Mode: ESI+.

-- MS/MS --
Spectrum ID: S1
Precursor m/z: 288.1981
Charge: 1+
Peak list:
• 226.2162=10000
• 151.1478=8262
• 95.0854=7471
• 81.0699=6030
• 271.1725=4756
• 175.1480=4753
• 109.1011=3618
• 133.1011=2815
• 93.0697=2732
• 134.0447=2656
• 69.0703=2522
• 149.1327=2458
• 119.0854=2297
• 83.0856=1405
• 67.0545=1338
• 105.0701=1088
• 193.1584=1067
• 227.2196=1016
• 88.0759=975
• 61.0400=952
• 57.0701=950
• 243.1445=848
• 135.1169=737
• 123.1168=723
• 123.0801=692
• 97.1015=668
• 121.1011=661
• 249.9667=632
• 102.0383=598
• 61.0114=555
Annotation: Best ion formula, uncertain: C15H30NO2S+. Estimated probability 0.63. It comes off at 4.8 min.
Peaks: m/z 271.1725 C15H27O2S+ loss of NH3; m/z 226.2162 C14H28NO+ loss of CH2OS; m/z 193.1584 C13H21O+ loss of C2H9NOS; m/z 175.1480 C13H19+ loss of C2H11NO2S; m/z 151.1478 C11H19+ loss of C4H11NO2S; m/z 149.1327 C11H17+ loss of C4H13NO2S; m/z 135.1169 C10H15+ loss of C5H15NO2S; m/z 133.1011 C10H13+ loss of C5H17NO2S; m/z 123.1168 C9H15+ loss of C6H15NO2S; m/z 123.0801 C8H11O+ loss of C7H19NOS; m/z 121.1011 C9H13+ loss of C6H17NO2S; m/z 119.0854 C9H11+ loss of C6H19NO2S; m/z 109.1011 C8H13+ loss of C7H17NO2S; m/z 105.0701 C8H9+ loss of C7H21NO2S; m/z 97.1015 C7H13+ loss of C8H17NO2S; m/z 95.0854 C7H11+ loss of C8H19NO2S; m/z 93.0697 C7H9+ loss of C8H21NO2S; m/z 88.0759 C4H10NO+; m/z 83.0856 C6H11+; m/z 81.0699 C6H9+; m/z 69.0703 C5H9+; m/z 67.0545 C5H7+; m/z 61.0114 C2H5S+; m/z 57.0701 C4H9+

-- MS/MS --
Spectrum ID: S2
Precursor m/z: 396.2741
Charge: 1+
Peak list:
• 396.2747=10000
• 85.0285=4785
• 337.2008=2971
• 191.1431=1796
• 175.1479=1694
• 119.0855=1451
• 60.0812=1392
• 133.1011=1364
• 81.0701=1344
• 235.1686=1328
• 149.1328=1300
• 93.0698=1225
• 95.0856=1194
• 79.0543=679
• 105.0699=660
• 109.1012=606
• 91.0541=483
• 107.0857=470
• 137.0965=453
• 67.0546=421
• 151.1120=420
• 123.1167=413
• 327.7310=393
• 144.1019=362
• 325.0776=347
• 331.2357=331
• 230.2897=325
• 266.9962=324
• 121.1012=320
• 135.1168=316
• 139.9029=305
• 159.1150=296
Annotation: CAR 15:3;O, C22H37NO5, [M+H]+; acylcarnitine by its class-specific fragments. The places of the oxygens and of any double bond are not determined. It comes off at 5.0 min.
Peaks: m/z 396.2747 precursor; m/z 337.2008 C19H29O5+ loss of C3H9N; m/z 235.1686 C15H23O2+ loss of C7H15NO3; m/z 191.1431 C13H19O+; m/z 175.1479 C13H19+; m/z 151.1120 C10H15O+; m/z 149.1328 C11H17+; m/z 144.1019 C7H14NO2+; m/z 137.0965 C9H13O+; m/z 135.1168 C10H15+; m/z 133.1011 C10H13+; m/z 123.1167 C9H15+; m/z 121.1012 C9H13+; m/z 119.0855 C9H11+; m/z 109.1012 C8H13+; m/z 107.0857 C8H11+; m/z 105.0699 C8H9+; m/z 95.0856 C7H11+; m/z 93.0698 C7H9+; m/z 91.0541 C7H7+; m/z 85.0285 C4H5O2+; m/z 81.0701 C6H9+; m/z 79.0543 C6H7+; m/z 67.0546 C5H7+; m/z 60.0812 C3H10N+

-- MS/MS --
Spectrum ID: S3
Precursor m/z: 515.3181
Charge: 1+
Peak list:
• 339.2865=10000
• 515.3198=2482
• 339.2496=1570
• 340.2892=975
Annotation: C25H48NaO9+; most likely C25H48O9 as [M+Na]+. No structure assigned. Class: Organooxygen compounds. Estimated probability 0.98. It comes off at 5.1 min.
Peaks: m/z 515.3198 precursor; m/z 339.2865 C19H40NaO3+ loss of C6H8O6; m/z 339.2496 C18H36NaO4+ loss of C7H12O5
Chance of each structure for C25H48O9 [M+Na]+: Kribelloside D, CC(C)CCCCCCCCCCCCCOCC(O)COC1OC(C(=O)O)C(O)C(O)C1O: 12%; none of these: 88%

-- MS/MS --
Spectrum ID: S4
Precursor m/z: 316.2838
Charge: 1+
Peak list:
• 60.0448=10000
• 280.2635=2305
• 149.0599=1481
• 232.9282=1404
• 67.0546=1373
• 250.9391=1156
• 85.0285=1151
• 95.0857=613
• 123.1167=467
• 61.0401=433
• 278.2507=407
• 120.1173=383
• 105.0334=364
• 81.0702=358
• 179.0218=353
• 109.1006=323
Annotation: C18H38NO3+; most likely C18H37NO3 as [M+H]+. No structure assigned. Estimated probability 0.95. It comes off at 5.1 min.
Peaks: m/z 280.2635 C18H34NO+ loss of 2 H2O; m/z 123.1167 C9H15+ loss of C9H23NO3; m/z 95.0857 C7H11+; m/z 85.0285 C4H5O2+; m/z 67.0546 C5H7+; m/z 60.0448 C2H6NO+
Chance of each structure for C18H37NO3 [M+H]+: Prosopine, CC(O)CCCCCCCCCCC1CCC(O)C(CO)N1: 14%; 2-(hydroxymethyl)-5-tridecylpyrrolidine-3,4-diol, CCCCCCCCCCCCCC1NC(CO)C(O)C1O: 4%; none of these: 82%

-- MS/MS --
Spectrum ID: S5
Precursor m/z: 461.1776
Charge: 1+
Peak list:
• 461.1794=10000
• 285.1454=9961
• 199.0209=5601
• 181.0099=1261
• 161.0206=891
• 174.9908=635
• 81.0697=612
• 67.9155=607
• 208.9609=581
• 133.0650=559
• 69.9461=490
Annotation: C22H30NaO9+; most likely C22H30O9 as [M+Na]+. No structure assigned. Estimated probability 0.95. It comes off at 5.2 min.
Peaks: m/z 461.1794 precursor; m/z 285.1454 C16H22NaO3+ loss of C6H8O6; m/z 199.0209 C6H8NaO6+; m/z 181.0099 C6H6NaO5+; m/z 161.0206 C7H6NaO3+; m/z 133.0650 C9H9O+; m/z 81.0697 C6H9+

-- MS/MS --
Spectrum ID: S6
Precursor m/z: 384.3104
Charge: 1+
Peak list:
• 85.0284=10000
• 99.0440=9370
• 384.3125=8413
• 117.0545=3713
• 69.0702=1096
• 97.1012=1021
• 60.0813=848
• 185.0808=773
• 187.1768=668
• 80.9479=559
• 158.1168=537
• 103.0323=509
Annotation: Composition C22H42NO4+; not identified further. Estimated probability 0.99. It comes off at 5.8 min.
Peaks: m/z 384.3125 precursor; m/z 185.0808 C9H13O4+ loss of C13H29N; m/z 158.1168 C8H16NO2+; m/z 117.0545 C5H9O3+; m/z 99.0440 C5H7O2+; m/z 97.1012 C7H13+; m/z 85.0284 C4H5O2+; m/z 69.0702 C5H9+; m/z 60.0813 C3H10N+

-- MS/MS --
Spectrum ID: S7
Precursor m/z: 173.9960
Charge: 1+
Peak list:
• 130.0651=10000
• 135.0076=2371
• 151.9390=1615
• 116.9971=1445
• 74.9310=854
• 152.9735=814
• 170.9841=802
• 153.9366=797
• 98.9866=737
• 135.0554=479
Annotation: No annotation. It comes off at 6.0 min.

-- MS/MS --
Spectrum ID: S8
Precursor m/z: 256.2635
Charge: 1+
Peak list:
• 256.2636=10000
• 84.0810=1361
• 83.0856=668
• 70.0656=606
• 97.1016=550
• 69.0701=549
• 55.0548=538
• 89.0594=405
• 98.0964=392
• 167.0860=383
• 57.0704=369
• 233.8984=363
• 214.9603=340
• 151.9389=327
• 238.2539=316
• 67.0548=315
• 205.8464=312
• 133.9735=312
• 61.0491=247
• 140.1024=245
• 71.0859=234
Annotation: C16H34NO+; most likely C16H33NO as [M+H]+. No structure assigned. Estimated probability 0.79. It comes off at 8.3 min.
Peaks: m/z 256.2636 precursor; m/z 238.2539 C16H32N+ loss of H2O; m/z 98.0964 C6H12N+ loss of C10H22O; m/z 97.1016 C7H13+ loss of C9H21NO; m/z 84.0810 C5H10N+ loss of C11H24O; m/z 83.0856 C6H11+ loss of C10H23NO; m/z 71.0859 C5H11+ loss of C11H23NO; m/z 70.0656 C4H8N+ loss of C12H26O; m/z 69.0701 C5H9+ loss of C11H25NO; m/z 67.0548 C5H7+ loss of C11H27NO; m/z 57.0704 C4H9+ loss of C12H25NO; m/z 55.0548 C4H7+

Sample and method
Sample origin: Homo sapiens
MS platform: Q Exactive
Sample: material: urine; method: C18 RP-UHPLC, positive mode, Q Exactive
Data set: IIN - Seed Urine Data
